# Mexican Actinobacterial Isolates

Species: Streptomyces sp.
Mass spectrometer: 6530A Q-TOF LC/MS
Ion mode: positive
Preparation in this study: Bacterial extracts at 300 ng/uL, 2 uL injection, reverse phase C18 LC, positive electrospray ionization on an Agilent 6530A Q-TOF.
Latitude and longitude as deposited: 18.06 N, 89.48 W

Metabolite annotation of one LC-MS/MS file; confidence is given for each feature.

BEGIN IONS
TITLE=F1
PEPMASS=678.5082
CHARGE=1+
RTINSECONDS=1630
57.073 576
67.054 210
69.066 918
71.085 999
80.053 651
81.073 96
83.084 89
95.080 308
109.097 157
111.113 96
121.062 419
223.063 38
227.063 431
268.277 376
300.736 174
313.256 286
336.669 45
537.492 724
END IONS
PE 31:0, C36H72NO8P, [M+H]+; phosphatidylethanolamine by its class-specific fragments.
Assigned peaks: 67.054 = C5H7+; 71.085 = C5H11+; 83.084 = C6H11+; 537.492 = C34H65O4+

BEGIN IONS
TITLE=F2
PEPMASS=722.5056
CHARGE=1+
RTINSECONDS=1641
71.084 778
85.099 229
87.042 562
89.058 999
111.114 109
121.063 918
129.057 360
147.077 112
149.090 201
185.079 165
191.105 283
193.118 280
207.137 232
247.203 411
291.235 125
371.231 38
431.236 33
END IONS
The ion is C37H72NO12+. Confidence 0.93.
Assigned peaks: 71.084 = C5H11+; 85.099 = C6H13+; 89.058 = C4H9O2+; 121.063 = C8H9O+; 185.079 = C9H13O4+; 191.105 = C12H15O2+; 207.137 = C13H19O2+; 247.203 = C17H27O+

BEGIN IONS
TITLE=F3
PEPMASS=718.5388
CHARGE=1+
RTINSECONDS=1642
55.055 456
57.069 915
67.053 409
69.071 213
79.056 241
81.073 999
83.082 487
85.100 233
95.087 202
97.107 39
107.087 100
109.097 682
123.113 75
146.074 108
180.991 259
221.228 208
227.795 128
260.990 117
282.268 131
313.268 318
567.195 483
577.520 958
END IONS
PE 34:1, C39H76NO8P, [M+H]+; phosphatidylethanolamine by its class-specific fragments.
Assigned peaks: 55.055 = C4H7+; 57.069 = C4H9+; 67.053 = C5H7+; 69.071 = C5H9+; 79.056 = C6H7+; 85.100 = C6H13+; 95.087 = C7H11+; 221.228 = C16H29+; 577.520 = C37H69O4+

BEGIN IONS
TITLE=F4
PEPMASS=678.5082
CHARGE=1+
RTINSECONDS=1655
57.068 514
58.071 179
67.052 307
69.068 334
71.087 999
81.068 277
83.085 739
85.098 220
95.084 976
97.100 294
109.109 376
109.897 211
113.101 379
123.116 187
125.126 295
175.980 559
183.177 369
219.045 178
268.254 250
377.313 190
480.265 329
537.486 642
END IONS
Lipid: PE 31:0 (C36H72NO8P, [M+H]+).
Assigned peaks: 57.068 = C4H9+; 71.087 = C5H11+; 81.068 = C6H9+; 83.085 = C6H11+; 95.084 = C7H11+; 97.100 = C7H13+; 123.116 = C9H15+; 537.486 = C34H65O4+

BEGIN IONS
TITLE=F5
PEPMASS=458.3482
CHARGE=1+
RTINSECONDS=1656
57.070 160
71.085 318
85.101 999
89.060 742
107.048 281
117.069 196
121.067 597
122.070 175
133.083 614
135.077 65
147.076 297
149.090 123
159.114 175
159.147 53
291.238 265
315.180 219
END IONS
The ion is C25H48NO6+. Confidence 1.00.
Assigned peaks: 57.070 = C4H9+; 71.085 = C5H11+; 85.101 = C6H13+; 107.048 = C7H7O+; 117.069 = C9H9+; 315.180 = C16H27O6+

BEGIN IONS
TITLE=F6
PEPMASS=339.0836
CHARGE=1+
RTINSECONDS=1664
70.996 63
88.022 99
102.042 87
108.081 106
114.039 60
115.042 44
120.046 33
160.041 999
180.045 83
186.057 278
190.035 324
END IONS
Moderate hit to Pyochelin Methyl Ester, COC(=O)C1CSC(C2CSC(c3ccccc3O)=N2)N1C; C15H18N2O3S2 as [M+H]+. The formula is firmer than the structure. Compound class: Organic acids and derivatives / Carboxylic acids and derivatives.
Assigned peaks: 70.996 = C3H3S+; 120.046 = C4H10NOS+; 160.041 = C6H10NO2S+; 190.035 = C7H12NOS2+

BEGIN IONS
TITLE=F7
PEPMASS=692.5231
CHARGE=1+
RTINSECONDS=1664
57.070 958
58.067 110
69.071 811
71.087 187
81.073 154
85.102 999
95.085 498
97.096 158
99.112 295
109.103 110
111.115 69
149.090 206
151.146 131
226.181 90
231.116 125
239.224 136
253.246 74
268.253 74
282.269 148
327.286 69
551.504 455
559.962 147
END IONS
Fragments are those of a phosphatidylethanolamine. Mass fits PE 32:0, C37H74NO8P, as [M+H]+.
Assigned peaks: 57.070 = C4H9+; 69.071 = C5H9+; 71.087 = C5H11+; 85.102 = C6H13+; 95.085 = C7H11+; 109.103 = C8H13+; 111.115 = C8H15+; 226.181 = C13H24NO2+; 327.286 = C20H39O3+; 551.504 = C35H67O4+

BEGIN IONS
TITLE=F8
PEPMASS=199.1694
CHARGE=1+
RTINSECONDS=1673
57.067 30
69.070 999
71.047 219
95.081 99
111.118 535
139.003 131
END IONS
The ion is C12H23O2+. Confidence 1.00.
Assigned peaks: 69.070 = C5H9+; 111.118 = C8H15+ (C4H8O2 lost)

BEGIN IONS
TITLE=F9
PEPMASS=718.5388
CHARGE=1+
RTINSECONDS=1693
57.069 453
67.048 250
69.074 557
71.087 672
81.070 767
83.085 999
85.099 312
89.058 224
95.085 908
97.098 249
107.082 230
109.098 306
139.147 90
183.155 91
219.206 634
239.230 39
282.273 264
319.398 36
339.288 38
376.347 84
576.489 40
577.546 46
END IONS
The ion is C39H77NO8P+. Class: Glycerophospholipids. Confidence 0.99.
Assigned peaks: 57.069 = C4H9+; 71.087 = C5H11+; 81.070 = C6H9+; 83.085 = C6H11+; 85.099 = C6H13+; 95.085 = C7H11+; 139.147 = C10H19+

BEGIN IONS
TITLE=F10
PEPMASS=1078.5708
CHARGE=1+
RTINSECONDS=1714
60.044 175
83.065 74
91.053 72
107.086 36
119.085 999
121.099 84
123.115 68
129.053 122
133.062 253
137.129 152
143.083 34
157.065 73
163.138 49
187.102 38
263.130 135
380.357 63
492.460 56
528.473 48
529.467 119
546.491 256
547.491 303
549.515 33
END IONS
Not annotated.

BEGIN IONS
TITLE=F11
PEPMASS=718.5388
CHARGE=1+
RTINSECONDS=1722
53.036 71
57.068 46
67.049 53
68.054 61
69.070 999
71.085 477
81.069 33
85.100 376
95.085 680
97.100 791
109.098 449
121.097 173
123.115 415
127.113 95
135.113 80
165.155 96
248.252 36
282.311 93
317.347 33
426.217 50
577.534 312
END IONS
C39H77NO8P+; most likely C39H73O8P as [M+NH4]+. No structure assigned. Class: Glycerophospholipids. Confidence 0.95.
Assigned peaks: 57.068 = C4H9+; 69.070 = C5H9+; 71.085 = C5H11+; 85.100 = C6H13+; 95.085 = C7H11+; 97.100 = C7H13+; 123.115 = C9H15+; 127.113 = C8H15O+; 577.534 = C34H74O4P+

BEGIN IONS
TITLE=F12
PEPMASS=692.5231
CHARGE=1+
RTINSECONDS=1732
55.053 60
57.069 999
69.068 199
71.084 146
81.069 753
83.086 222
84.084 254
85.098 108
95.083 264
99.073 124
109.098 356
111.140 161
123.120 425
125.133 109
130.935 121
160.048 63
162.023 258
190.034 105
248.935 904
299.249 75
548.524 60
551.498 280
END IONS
The ion is C37H75NO8P+. Class: Glycerophospholipids. Confidence 0.98.
Assigned peaks: 55.053 = C4H7+; 57.069 = C4H9+; 69.068 = C5H9+; 71.084 = C5H11+; 81.069 = C6H9+; 83.086 = C6H11+; 125.133 = C9H17+

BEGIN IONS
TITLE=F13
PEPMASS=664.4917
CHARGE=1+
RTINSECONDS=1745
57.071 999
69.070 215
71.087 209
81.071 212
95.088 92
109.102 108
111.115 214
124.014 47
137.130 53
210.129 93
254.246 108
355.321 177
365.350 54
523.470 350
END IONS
[M+H]+ of PE 30:0, C35H70NO8P (rule-based lipid annotation).
Assigned peaks: 57.071 = C4H9+; 69.070 = C5H9+; 71.087 = C5H11+; 81.071 = C6H9+; 109.102 = C8H13+; 124.014 = C2H7NO3P+; 137.130 = C10H17+; 210.129 = C15H16N+; 254.246 = C16H32NO+; 355.321 = C22H43O3+; 523.470 = C33H63O4+

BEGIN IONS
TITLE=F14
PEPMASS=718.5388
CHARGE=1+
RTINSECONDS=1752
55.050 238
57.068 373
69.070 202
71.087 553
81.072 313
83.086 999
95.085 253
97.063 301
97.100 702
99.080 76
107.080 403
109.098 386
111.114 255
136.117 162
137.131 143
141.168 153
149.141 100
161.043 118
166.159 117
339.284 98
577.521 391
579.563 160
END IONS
phosphatidylethanolamine; PE 34:1; C39H76NO8P; [M+H]+.
Assigned peaks: 57.068 = C4H9+; 69.070 = C5H9+; 71.087 = C5H11+; 83.086 = C6H11+; 95.085 = C7H11+; 97.063 = C6H9O+; 97.100 = C7H13+; 99.080 = C6H11O+; 137.131 = C10H17+; 161.043 = C6H9O5+; 166.159 = C11H20N+; 577.521 = C37H69O4+

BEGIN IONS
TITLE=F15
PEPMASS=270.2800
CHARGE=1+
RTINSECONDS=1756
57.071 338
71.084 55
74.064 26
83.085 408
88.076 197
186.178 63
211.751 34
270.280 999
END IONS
C17H36NO+; most likely C17H35NO as [M+H]+. No structure assigned. Confidence 0.93.
Structure candidates for C17H35NO [M+H]+, most likely first: Heptadecanamide, CCCCCCCCCCCCCCCCC(N)=O (0.42); 1-deoxymethyl-3-dehydrosphinganine, CCCCCCCCCCCCCCCC(=O)CN (0.05); none of these (0.53)
Assigned peaks: 57.071 = C4H9+; 71.084 = C5H11+; 83.085 = C6H11+; 88.076 = C4H10NO+; 270.280 = precursor

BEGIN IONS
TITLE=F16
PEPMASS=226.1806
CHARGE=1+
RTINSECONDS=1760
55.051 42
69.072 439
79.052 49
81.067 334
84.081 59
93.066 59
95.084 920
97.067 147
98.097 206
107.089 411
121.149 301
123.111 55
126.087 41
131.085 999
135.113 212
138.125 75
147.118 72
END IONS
The ion is C13H24NO2+. Confidence 0.94.
Assigned peaks: 79.052 = C6H7+; 84.081 = C5H10N+; 95.084 = C7H11+; 98.097 = C6H12N+; 131.085 = C10H11+ (C3H13NO2 lost); 147.118 = C11H15+ (C2H9NO2 lost)

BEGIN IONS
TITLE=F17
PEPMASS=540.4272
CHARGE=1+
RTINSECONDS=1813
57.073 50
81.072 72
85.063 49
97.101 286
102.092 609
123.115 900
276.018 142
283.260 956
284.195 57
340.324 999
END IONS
C31H58NO6+; most likely C31H57NO6 as [M+H]+. No structure assigned. Class: Fatty Acyls. Confidence 0.94.
Structure candidates for C31H57NO6 [M+H]+, most likely first: CCCCCCCCCCCCCCCC(=O)OCCN1C(C)(C)CC(OC(=O)CCC(=O)O)CC1(C)C (in silico) (0.23); none of these (0.77)
Assigned peaks: 85.063 = C5H9O+; 97.101 = C7H13+; 102.092 = C5H12NO+; 123.115 = C9H15+; 283.260 = C18H35O2+; 340.324 = C21H42NO2+

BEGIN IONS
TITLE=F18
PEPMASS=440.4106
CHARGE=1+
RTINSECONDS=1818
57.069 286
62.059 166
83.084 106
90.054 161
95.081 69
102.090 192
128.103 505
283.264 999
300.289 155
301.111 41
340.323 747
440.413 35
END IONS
C27H54NO3+; most likely C27H53NO3 as [M+H]+. No structure assigned. Confidence 0.95.
Structure candidates for C27H53NO3 [M+H]+, most likely first: CCCCCCCCCCCCCCCC(=O)OCCN1C(C)(C)CC(O)CC1(C)C (in silico) (0.20); none of these (0.80)
Assigned peaks: 57.069 = C4H9+; 62.059 = C2H8NO+; 83.084 = C6H11+; 90.054 = C3H8NO2+; 102.090 = C5H12NO+; 283.264 = C18H35O2+; 300.289 = C18H38NO2+; 340.323 = C21H42NO2+; 440.413 = precursor

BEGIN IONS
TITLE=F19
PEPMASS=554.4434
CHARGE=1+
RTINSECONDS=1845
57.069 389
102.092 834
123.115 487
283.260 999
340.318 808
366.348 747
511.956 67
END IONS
The ion is C32H60NO6+. Class: Fatty Acyls. Confidence 0.96.
Assigned peaks: 57.069 = C4H9+; 102.092 = C5H12NO+; 283.260 = C18H35O2+; 340.318 = C21H42NO2+

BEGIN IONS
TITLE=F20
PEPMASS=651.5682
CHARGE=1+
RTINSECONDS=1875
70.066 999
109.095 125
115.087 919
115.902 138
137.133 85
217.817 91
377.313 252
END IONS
C39H75N2O5+; most likely C39H74N2O5 as [M+H]+. No structure assigned. Class: Carboxylic acids and derivatives. Confidence 0.94.
Structure candidates for C39H74N2O5 [M+H]+, most likely first: CCCCCCCCC=CCCCCCCCC(=O)OC(CCCCCCCCCCCCC)CC(=O)NC(CCCN)C(=O)O (in silico) (0.12); CCCCCCCCC=CCCCCCCCC(=O)OC(CCCCCCCC)CCCCCCC(=O)NC(CCCN)C(=O)O (0.08); CCCCCCC=CCCCCCCCC(=O)OC(CCCCCCCCC)CCCCCCCC(=O)NC(CCCN)C(=O)O (0.05); none of these (0.75)
Assigned peaks: 70.066 = C4H8N+; 115.087 = C5H11N2O+; 137.133 = C10H17+

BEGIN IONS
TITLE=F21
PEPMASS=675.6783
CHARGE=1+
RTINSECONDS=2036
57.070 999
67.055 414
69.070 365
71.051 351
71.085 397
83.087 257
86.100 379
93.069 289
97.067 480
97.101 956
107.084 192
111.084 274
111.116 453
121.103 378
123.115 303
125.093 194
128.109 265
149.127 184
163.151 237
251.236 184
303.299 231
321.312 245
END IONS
The ion is C44H87N2O2+. Confidence 1.00.
Assigned peaks: 57.070 = C4H9+; 67.055 = C5H7+; 69.070 = C5H9+; 71.051 = C4H7O+; 71.085 = C5H11+; 93.069 = C7H9+; 97.101 = C7H13+; 107.084 = C8H11+; 111.116 = C8H15+; 149.127 = C6H17N2O2+; 251.236 = C17H31O+; 303.299 = C17H39N2O2+; 321.312 = C22H41O+

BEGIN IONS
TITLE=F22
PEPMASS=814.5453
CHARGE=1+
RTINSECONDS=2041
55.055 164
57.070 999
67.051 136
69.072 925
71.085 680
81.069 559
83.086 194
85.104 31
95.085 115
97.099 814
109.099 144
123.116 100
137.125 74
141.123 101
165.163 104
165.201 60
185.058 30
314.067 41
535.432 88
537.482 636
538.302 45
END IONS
Fragments are those of a phosphatidylinositol. Mass fits PI 31:0, C40H77O13P, as [M+NH4]+.
Assigned peaks: 55.055 = C4H7+; 57.070 = C4H9+; 71.085 = C5H11+; 81.069 = C6H9+; 83.086 = C6H11+; 95.085 = C7H11+; 97.099 = C7H13+; 109.099 = C8H13+; 123.116 = C9H15+; 165.163 = C12H21+; 538.302 = C21H49NO12P+
